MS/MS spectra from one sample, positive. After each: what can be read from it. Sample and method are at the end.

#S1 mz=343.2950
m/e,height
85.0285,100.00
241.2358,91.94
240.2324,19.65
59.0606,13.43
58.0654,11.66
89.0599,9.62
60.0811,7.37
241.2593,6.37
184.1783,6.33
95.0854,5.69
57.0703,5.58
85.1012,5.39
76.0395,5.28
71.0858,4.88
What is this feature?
Ion formula C19H39N2O3+; adduct and structure open. Elutes at 5.8 min. Collision energy 40.
Structure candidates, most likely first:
- CCCCCCCCCCCC(=O)NC(CC(=O)O)C[N+](C)(C)C as [M]+ (in silico), p=15%
- Lauramidopropyl betaine, CCCCCCCCCCCC(=O)NCCC[N+](C)(C)CC(=O)[O-] as [M+H]+, p=7%
- none of these, p=78%
Annotated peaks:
- m/z 57.0703 C4H9+
- m/z 58.0654 C3H8N+
- m/z 59.0606 C2H7N2+
- m/z 60.0811 C3H10N+
- m/z 71.0858 C5H11+
- m/z 76.0395 C2H6NO2+
- m/z 85.0285 C4H5O2+
- m/z 85.1012 C6H13+
- m/z 95.0854 C7H11+
- m/z 240.2324 C15H30NO+

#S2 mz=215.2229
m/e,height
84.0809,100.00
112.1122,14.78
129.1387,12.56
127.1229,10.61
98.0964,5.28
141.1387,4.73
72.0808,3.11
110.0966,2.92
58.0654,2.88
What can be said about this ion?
Ion C11H27N4+, likely [M+H]+ of C11H26N4; structure open. Elutes at 6.6 min. Collision energy 40.
Structure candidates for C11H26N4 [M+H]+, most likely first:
- C=NCCCNCCCCNCCCN, p=23%
- 1,4,8,12-tetrazacyclopentadecane, C1CNCCCNCCNCCCNC1, p=6%
- 1,4,7,11-tetrazacyclopentadecane, C1CCNCCNCCNCCCNC1, p=4%
- none of these, p=67%
Annotated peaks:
- m/z 84.0809 C5H10N+
- m/z 98.0964 C6H12N+
- m/z 112.1122 C7H14N+
- m/z 127.1229 C7H15N2+
- m/z 129.1387 C7H17N2+
- m/z 141.1387 C8H17N2+

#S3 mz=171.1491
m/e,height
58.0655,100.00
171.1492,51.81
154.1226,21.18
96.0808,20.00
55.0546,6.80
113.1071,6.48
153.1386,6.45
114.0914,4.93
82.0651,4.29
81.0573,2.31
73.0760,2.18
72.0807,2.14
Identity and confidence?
Ion C9H19N2O+, likely [M+H]+ of C9H18N2O; structure open. Elutes at 6.4 min. Collision energy 40.
Structure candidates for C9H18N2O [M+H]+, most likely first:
- CC1(C)CC(=NO)CC(C)(C)N1, p=38%
- none of these, p=62%
Annotated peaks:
- m/z 55.0546 C4H7+
- m/z 58.0655 C3H8N+
- m/z 82.0651 C5H8N+
- m/z 96.0808 C6H10N+
- m/z 113.1071 C6H13N2+
- m/z 114.0914 C6H12NO+
- m/z 153.1386 C9H17N2+
- m/z 154.1226 C9H16NO+
- m/z 171.1492 C9H19N2O+ (precursor)

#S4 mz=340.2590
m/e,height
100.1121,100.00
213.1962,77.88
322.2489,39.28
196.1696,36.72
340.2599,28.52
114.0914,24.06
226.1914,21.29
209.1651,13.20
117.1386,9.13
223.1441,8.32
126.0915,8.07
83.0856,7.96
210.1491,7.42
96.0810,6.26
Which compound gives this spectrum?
Ion formula C18H34N3O3+; adduct and structure open. Elutes at 5.8 min. Collision energy 40.
Annotated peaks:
- m/z 83.0856 C6H11+
- m/z 96.0810 C6H10N+
- m/z 100.1121 C6H14N+
- m/z 114.0914 C6H12NO+
- m/z 117.1386 C6H17N2+
- m/z 126.0915 C7H12NO+
- m/z 196.1696 C12H22NO+
- m/z 209.1651 C12H21N2O+
- m/z 210.1491 C12H20NO2+
- m/z 213.1962 C12H25N2O+
- m/z 223.1441 C12H19N2O2+
- m/z 226.1914 C12H24N3O+
- m/z 322.2489 C18H32N3O2+
- m/z 340.2599 C18H34N3O3+ (precursor)

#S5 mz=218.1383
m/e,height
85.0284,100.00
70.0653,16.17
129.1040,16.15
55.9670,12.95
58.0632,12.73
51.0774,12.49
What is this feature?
Ion formula C10H20NO4+; adduct and structure open. Elutes at 8.3 min. Collision energy 40.
Annotated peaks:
- m/z 70.0653 C4H8N+
- m/z 85.0284 C4H5O2+

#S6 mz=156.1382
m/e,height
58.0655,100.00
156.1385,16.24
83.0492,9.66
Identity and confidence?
Ion formula C9H18NO+; adduct and structure open. May be an in-source fragment. Elutes at 4.6 min. Collision energy 40.
Annotated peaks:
- m/z 58.0655 C3H8N+
- m/z 83.0492 C5H7O+

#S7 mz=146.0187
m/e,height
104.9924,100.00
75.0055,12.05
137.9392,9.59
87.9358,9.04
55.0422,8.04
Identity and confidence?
Unassigned. Elutes at 9.8 min. Collision energy 40.

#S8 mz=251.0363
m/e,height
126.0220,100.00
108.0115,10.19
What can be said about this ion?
Ion formula C4H15N2O6S2+; adduct and structure open. Elutes at 8.1 min. Collision energy 40.
Annotated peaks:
- m/z 108.0115 C2H6NO2S+
- m/z 126.0220 C2H8NO3S+

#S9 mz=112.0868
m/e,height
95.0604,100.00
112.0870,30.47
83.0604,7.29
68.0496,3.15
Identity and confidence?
Histamine, NCCc1c[nH]cn1; C5H9N3, [M+H]+. No standard was run. Elutes at 10.4 min. Collision energy 40.
Structure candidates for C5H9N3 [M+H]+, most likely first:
- Histamine, NCCc1c[nH]cn1, p=97%
- none of these, p=3%
Annotated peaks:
- m/z 83.0604 C4H7N2+
- m/z 95.0604 C5H7N2+
- m/z 112.0870 C5H10N3+ (precursor)

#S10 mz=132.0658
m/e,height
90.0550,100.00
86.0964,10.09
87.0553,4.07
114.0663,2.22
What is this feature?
Ion C5H10NO3+, likely [M+H]+ of C5H9NO3; structure open. Elutes at 8.7 min. Collision energy 40.
Structure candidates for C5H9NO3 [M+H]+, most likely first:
- N-acetylalanine, CC(=O)NC(C)C(=O)O, p=28%
- none of these, p=72%
Annotated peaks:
- m/z 90.0550 C3H8NO2+

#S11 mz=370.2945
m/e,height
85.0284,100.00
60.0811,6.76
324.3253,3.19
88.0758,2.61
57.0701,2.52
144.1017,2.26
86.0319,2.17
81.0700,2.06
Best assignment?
Ion formula C21H40NO4+; adduct and structure open. Elutes at 5.7 min. Collision energy 40.
Annotated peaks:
- m/z 60.0811 C3H10N+
- m/z 85.0284 C4H5O2+

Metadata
Organism: Mus musculus
Instrument: Thermo Q Exactive Orbitrap
Genotype: myeloid Arg1 knockout (LysM-Cre; Arg1fl/fl)
Material: tumor interstitial fluid (pancreatic ductal adenocarcinoma)
Sample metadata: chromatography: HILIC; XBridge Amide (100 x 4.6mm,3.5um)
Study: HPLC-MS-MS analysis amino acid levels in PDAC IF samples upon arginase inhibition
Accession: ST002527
